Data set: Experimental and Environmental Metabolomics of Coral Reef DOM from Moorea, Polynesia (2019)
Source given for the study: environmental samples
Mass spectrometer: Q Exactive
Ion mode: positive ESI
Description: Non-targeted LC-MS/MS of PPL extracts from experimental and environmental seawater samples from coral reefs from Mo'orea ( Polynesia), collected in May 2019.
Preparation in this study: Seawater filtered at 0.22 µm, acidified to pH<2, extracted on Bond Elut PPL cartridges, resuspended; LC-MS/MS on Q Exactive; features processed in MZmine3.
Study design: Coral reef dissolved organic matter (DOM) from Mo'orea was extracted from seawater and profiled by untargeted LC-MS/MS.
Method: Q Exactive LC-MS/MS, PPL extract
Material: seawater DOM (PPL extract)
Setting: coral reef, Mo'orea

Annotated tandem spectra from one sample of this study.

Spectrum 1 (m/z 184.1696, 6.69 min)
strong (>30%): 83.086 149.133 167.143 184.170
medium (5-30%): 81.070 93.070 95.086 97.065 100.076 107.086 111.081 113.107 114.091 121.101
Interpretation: Composition C11H22NO+; not identified further.
Peak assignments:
m/z 184.170 C11H22NO+ precursor
m/z 167.143 C11H19O+ (loss of NH3)
m/z 149.133 C11H17+ (loss of H2O + NH3)
m/z 121.101 C9H13+ (loss of C2H9NO)
m/z 114.091 C6H12NO+ (loss of C5H10)
m/z 111.081 C7H11O+ (loss of C4H11N)
m/z 107.086 C8H11+ (loss of C3H11NO)
m/z 100.076 C5H10NO+ (loss of C6H12)
m/z 97.065 C6H9O+ (loss of C5H13N)
m/z 95.086 C7H11+ (loss of C4H11NO)
m/z 93.070 C7H9+ (loss of C4H13NO)
m/z 83.086 C6H11+
m/z 81.070 C6H9+

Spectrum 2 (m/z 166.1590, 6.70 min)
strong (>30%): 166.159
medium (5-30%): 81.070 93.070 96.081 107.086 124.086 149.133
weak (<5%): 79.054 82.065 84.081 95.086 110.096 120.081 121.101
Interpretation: Composition C11H20N+; not identified further. Possibly formed in the source.
Peak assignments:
m/z 166.159 C11H20N+ precursor
m/z 149.133 C11H17+ (loss of NH3)
m/z 121.101 C9H13+ (loss of C2H7N)
m/z 110.096 C7H12N+ (loss of C4H8)
m/z 107.086 C8H11+ (loss of C3H9N)
m/z 96.081 C6H10N+ (loss of C5H10)
m/z 95.086 C7H11+ (loss of C4H9N)
m/z 93.070 C7H9+ (loss of C4H11N)
m/z 84.081 C5H10N+ (loss of C6H10)
m/z 82.065 C5H8N+ (loss of C6H12)
m/z 81.070 C6H9+ (loss of C5H11N)
m/z 79.054 C6H7+ (loss of C5H13N)

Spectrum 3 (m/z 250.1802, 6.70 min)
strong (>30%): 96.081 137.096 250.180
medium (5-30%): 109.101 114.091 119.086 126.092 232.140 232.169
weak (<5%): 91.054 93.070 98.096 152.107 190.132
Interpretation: Composition C15H24NO2+; not identified further.
Peak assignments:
m/z 250.180 C15H24NO2+ precursor
m/z 232.169 C15H22NO+ (loss of H2O)
m/z 152.107 C9H14NO+ (loss of C6H10O)
m/z 137.096 C9H13O+
m/z 126.092 C7H12NO+
m/z 119.086 C9H11+
m/z 114.091 C6H12NO+
m/z 109.101 C8H13+
m/z 98.096 C6H12N+
m/z 96.081 C6H10N+
m/z 93.070 C7H9+
m/z 91.054 C7H7+

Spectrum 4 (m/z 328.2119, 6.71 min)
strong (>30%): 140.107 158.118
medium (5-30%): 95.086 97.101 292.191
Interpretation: Composition C17H30NO5+; not identified further.
Peak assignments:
m/z 292.191 C17H26NO3+ (loss of 2 H2O)
m/z 158.118 C8H16NO2+
m/z 140.107 C8H14NO+
m/z 97.101 C7H13+
m/z 95.086 C7H11+

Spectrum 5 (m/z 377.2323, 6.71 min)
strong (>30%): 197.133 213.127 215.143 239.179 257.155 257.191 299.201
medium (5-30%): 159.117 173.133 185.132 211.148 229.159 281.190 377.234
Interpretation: Ion C22H33O5+, likely [M+H]+ of C22H32O5; structure open.
Peak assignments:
m/z 377.234 C22H33O5+ precursor
m/z 299.201 C20H27O2+ (loss of C2H6O3)
m/z 281.190 C20H25O+ (loss of C2H8O4)
m/z 257.191 C18H25O+
m/z 239.179 C18H23+
m/z 229.159 C16H21O+
m/z 215.143 C15H19O+
m/z 213.127 C15H17O+
m/z 211.148 C16H19+
m/z 197.133 C15H17+
m/z 185.132 C14H17+
m/z 173.133 C13H17+
m/z 159.117 C12H15+

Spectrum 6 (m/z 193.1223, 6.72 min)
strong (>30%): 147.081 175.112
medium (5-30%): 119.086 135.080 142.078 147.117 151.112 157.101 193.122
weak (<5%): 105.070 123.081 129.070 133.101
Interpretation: Composition C12H17O2+; not identified further.
Peak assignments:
m/z 193.122 C12H17O2+ precursor
m/z 175.112 C12H15O+ (loss of H2O)
m/z 157.101 C12H13+ (loss of 2 H2O)
m/z 151.112 C10H15O+ (loss of C2H2O)
m/z 147.117 C11H15+ (loss of CH2O2)
m/z 147.081 C10H11O+ (loss of C2H6O)
m/z 135.080 C9H11O+ (loss of C3H6O)
m/z 133.101 C10H13+ (loss of C2H4O2)
m/z 129.070 C10H9+ (loss of C2H8O2)
m/z 123.081 C8H11O+ (loss of C4H6O)
m/z 119.086 C9H11+ (loss of C3H6O2)
m/z 105.070 C8H9+ (loss of C4H8O2)

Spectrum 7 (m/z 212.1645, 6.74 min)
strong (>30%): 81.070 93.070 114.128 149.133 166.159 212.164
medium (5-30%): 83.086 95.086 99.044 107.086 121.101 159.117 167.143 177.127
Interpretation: Composition C12H22NO2+; not identified further.
Peak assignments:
m/z 212.164 C12H22NO2+ precursor
m/z 177.127 C12H17O+ (loss of H2O + NH3)
m/z 167.143 C11H19O+ (loss of CH3NO)
m/z 166.159 C11H20N+ (loss of CH2O2)
m/z 159.117 C12H15+ (loss of 2 H2O + NH3)
m/z 149.133 C11H17+ (loss of CH5NO2)
m/z 121.101 C9H13+ (loss of C3H9NO2)
m/z 114.128 C7H16N+ (loss of C5H6O2)
m/z 107.086 C8H11+
m/z 99.044 C5H7O2+
m/z 95.086 C7H11+
m/z 93.070 C7H9+
m/z 83.086 C6H11+
m/z 81.070 C6H9+

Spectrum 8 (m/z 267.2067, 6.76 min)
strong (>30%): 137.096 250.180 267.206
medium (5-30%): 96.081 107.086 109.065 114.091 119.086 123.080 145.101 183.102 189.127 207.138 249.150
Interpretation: Composition C15H27N2O2+; not identified further.
Peak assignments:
m/z 267.206 C15H27N2O2+ precursor
m/z 250.180 C15H24NO2+ (loss of NH3)
m/z 207.138 C13H19O2+ (loss of C2H8N2)
m/z 189.127 C13H17O+ (loss of C2H10N2O)
m/z 145.101 C11H13+
m/z 137.096 C9H13O+
m/z 123.080 C8H11O+
m/z 119.086 C9H11+
m/z 114.091 C6H12NO+
m/z 109.065 C7H9O+
m/z 107.086 C8H11+
m/z 96.081 C6H10N+

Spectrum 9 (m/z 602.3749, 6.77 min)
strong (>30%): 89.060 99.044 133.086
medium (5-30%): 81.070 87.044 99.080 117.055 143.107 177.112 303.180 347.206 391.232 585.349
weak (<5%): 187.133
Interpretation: Ion C27H56NO13+, likely [M+NH4]+ of C27H52O13; structure open.
Peak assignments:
m/z 585.349 C27H53O13+ (loss of NH3)
m/z 303.180 C15H27O6+
m/z 187.133 C10H19O3+
m/z 177.112 C8H17O4+
m/z 143.107 C8H15O2+
m/z 133.086 C6H13O3+
m/z 117.055 C5H9O3+
m/z 99.080 C6H11O+
m/z 99.044 C5H7O2+
m/z 89.060 C4H9O2+
m/z 87.044 C4H7O2+
m/z 81.070 C6H9+

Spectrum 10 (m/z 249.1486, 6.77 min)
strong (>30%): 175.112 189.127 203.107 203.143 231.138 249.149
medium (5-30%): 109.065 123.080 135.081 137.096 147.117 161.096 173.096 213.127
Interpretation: Composition C15H21O3+; not identified further.
Peak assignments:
m/z 249.149 C15H21O3+ precursor
m/z 231.138 C15H19O2+ (loss of H2O)
m/z 213.127 C15H17O+ (loss of 2 H2O)
m/z 203.143 C14H19O+ (loss of CH2O2)
m/z 203.107 C13H15O2+ (loss of C2H6O)
m/z 189.127 C13H17O+ (loss of C2H4O2)
m/z 175.112 C12H15O+ (loss of C3H6O2)
m/z 173.096 C12H13O+ (loss of C3H8O2)
m/z 161.096 C11H13O+ (loss of C4H8O2)
m/z 147.117 C11H15+
m/z 137.096 C9H13O+
m/z 135.081 C9H11O+
m/z 123.080 C8H11O+
m/z 109.065 C7H9O+

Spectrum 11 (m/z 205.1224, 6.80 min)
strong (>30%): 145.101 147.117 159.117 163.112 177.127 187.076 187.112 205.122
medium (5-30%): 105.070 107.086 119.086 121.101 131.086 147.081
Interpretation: Composition C13H17O2+; not identified further.
Peak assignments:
m/z 205.122 C13H17O2+ precursor
m/z 187.112 C13H15O+ (loss of H2O)
m/z 177.127 C12H17O+ (loss of CO)
m/z 163.112 C11H15O+ (loss of C2H2O)
m/z 159.117 C12H15+ (loss of CH2O2)
m/z 147.117 C11H15+ (loss of C2H2O2)
m/z 147.081 C10H11O+ (loss of C3H6O)
m/z 145.101 C11H13+ (loss of C2H4O2)
m/z 131.086 C10H11+ (loss of C3H6O2)
m/z 121.101 C9H13+ (loss of C4H4O2)
m/z 119.086 C9H11+ (loss of C4H6O2)
m/z 107.086 C8H11+ (loss of C5H6O2)
m/z 105.070 C8H9+

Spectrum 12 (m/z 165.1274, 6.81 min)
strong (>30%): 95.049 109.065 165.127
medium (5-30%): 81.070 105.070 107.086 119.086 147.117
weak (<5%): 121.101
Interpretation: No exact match. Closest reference: Cashmeran, CC1C(C)(C)C2=C(C(=O)CCC2)C1(C)C ([M+H]+ 207.1743), shifted by -42.0470 (-C3H6). That gives C11H16O ([M+H]+). The formula is firmer than the structure.
Peak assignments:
m/z 165.127 C11H17O+ precursor
m/z 147.117 C11H15+ (loss of H2O)
m/z 121.101 C9H13+ (loss of C2H4O)
m/z 119.086 C9H11+ (loss of C2H6O)
m/z 109.065 C7H9O+ (loss of C4H8)
m/z 107.086 C8H11+ (loss of C3H6O)
m/z 105.070 C8H9+ (loss of C3H8O)
m/z 95.049 C6H7O+ (loss of C5H10)
m/z 81.070 C6H9+ (loss of C5H8O)

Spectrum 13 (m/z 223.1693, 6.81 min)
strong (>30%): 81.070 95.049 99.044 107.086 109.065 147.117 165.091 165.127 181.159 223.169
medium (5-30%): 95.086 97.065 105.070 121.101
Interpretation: Ion C14H23O2+, likely [M+H]+ of C14H22O2; structure open.
Peak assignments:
m/z 223.169 C14H23O2+ precursor
m/z 181.159 C12H21O+ (loss of C2H2O)
m/z 165.127 C11H17O+ (loss of C3H6O)
m/z 165.091 C10H13O2+ (loss of C4H10)
m/z 147.117 C11H15+ (loss of C3H8O2)
m/z 121.101 C9H13+
m/z 109.065 C7H9O+
m/z 107.086 C8H11+
m/z 105.070 C8H9+
m/z 99.044 C5H7O2+
m/z 97.065 C6H9O+
m/z 95.086 C7H11+
m/z 95.049 C6H7O+
m/z 81.070 C6H9+

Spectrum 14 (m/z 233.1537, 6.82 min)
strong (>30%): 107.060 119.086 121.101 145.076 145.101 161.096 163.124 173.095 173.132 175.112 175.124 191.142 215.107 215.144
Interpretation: Composition C15H21O2+; not identified further.
Peak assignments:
m/z 175.112 C12H15O+ (loss of C3H6O)
m/z 173.132 C13H17+ (loss of C2H4O2)
m/z 173.095 C12H13O+ (loss of C3H8O)
m/z 161.096 C11H13O+ (loss of C4H8O)
m/z 145.101 C11H13+ (loss of C4H8O2)
m/z 121.101 C9H13+
m/z 119.086 C9H11+

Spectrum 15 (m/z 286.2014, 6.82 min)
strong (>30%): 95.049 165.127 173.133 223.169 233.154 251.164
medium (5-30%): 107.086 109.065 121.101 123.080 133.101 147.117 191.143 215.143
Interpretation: Composition C15H28NO4+; not identified further.
Peak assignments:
m/z 251.164 C15H23O3+ (loss of H2O + NH3)
m/z 233.154 C15H21O2+ (loss of 2 H2O + NH3)
m/z 223.169 C14H23O2+ (loss of CH5NO2)
m/z 215.143 C15H19O+ (loss of H9NO3)
m/z 191.143 C13H19O+ (loss of C2H9NO3)
m/z 173.133 C13H17+
m/z 165.127 C11H17O+
m/z 147.117 C11H15+
m/z 133.101 C10H13+
m/z 123.080 C8H11O+
m/z 121.101 C9H13+
m/z 109.065 C7H9O+
m/z 107.086 C8H11+
m/z 95.049 C6H7O+

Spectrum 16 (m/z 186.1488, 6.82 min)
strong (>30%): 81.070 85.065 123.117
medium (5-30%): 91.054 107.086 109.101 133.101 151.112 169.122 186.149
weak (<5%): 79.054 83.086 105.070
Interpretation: Composition C10H20NO2+; not identified further.
Peak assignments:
m/z 186.149 C10H20NO2+ precursor
m/z 169.122 C10H17O2+ (loss of NH3)
m/z 151.112 C10H15O+ (loss of H2O + NH3)
m/z 133.101 C10H13+ (loss of 2 H2O + NH3)
m/z 123.117 C9H15+ (loss of CH5NO2)
m/z 109.101 C8H13+ (loss of C2H7NO2)
m/z 107.086 C8H11+ (loss of C2H9NO2)
m/z 105.070 C8H9+ (loss of C2H11NO2)
m/z 91.054 C7H7+ (loss of C3H13NO2)
m/z 85.065 C5H9O+
m/z 83.086 C6H11+
m/z 81.070 C6H9+
m/z 79.054 C6H7+

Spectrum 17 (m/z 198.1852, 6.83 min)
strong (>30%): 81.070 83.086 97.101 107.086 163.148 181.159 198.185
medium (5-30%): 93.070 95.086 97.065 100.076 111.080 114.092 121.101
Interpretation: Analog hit: 3-hydroxylauric acid | CCCCCCCCCC(O)CC(=O)O | [M+H-H2O]+ | delta -0.9840 | +HN -O. Ion formula C12H24NO+. Likely change: O replaced by NH (such as acid to amide).
Peak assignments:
m/z 198.185 C12H24NO+ precursor
m/z 181.159 C12H21O+ (loss of NH3)
m/z 163.148 C12H19+ (loss of H2O + NH3)
m/z 121.101 C9H13+ (loss of C3H11NO)
m/z 114.092 C6H12NO+ (loss of C6H12)
m/z 111.080 C7H11O+ (loss of C5H13N)
m/z 107.086 C8H11+ (loss of C4H13NO)
m/z 100.076 C5H10NO+ (loss of C7H14)
m/z 97.101 C7H13+
m/z 97.065 C6H9O+
m/z 95.086 C7H11+
m/z 93.070 C7H9+
m/z 83.086 C6H11+
m/z 81.070 C6H9+

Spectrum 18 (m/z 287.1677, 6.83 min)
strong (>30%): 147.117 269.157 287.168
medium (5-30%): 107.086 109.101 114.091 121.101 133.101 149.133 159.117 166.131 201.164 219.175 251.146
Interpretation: Composition C15H27O3S+; not identified further.
Peak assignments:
m/z 287.168 C15H27O3S+ precursor
m/z 269.157 C15H25O2S+ (loss of H2O)
m/z 251.146 C15H23OS+ (loss of 2 H2O)
m/z 219.175 C15H23O+ (loss of H4O2S)
m/z 201.164 C15H21+ (loss of H6O3S)
m/z 159.117 C12H15+
m/z 149.133 C11H17+
m/z 147.117 C11H15+
m/z 133.101 C10H13+
m/z 121.101 C9H13+
m/z 109.101 C8H13+
m/z 107.086 C8H11+

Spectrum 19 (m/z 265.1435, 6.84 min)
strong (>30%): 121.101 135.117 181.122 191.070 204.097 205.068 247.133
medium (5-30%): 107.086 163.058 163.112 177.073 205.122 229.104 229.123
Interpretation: Composition C15H21O4+; not identified further.
Peak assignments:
m/z 247.133 C15H19O3+ (loss of H2O)
m/z 229.123 C15H17O2+ (loss of 2 H2O)
m/z 205.122 C13H17O2+ (loss of C2H4O2)
m/z 191.070 C11H11O3+ (loss of C4H10O)
m/z 181.122 C11H17O2+ (loss of C4H4O2)
m/z 163.112 C11H15O+
m/z 135.117 C10H15+
m/z 121.101 C9H13+
m/z 107.086 C8H11+

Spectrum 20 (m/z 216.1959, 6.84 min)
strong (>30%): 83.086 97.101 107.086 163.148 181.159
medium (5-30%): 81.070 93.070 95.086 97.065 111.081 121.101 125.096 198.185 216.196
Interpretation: Composition C12H26NO2+; not identified further.
Peak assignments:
m/z 216.196 C12H26NO2+ precursor
m/z 198.185 C12H24NO+ (loss of H2O)
m/z 181.159 C12H21O+ (loss of H2O + NH3)
m/z 163.148 C12H19+ (loss of 2 H2O + NH3)
m/z 121.101 C9H13+ (loss of C3H13NO2)
m/z 111.081 C7H11O+
m/z 107.086 C8H11+
m/z 97.101 C7H13+
m/z 97.065 C6H9O+
m/z 95.086 C7H11+
m/z 93.070 C7H9+
m/z 83.086 C6H11+
m/z 81.070 C6H9+
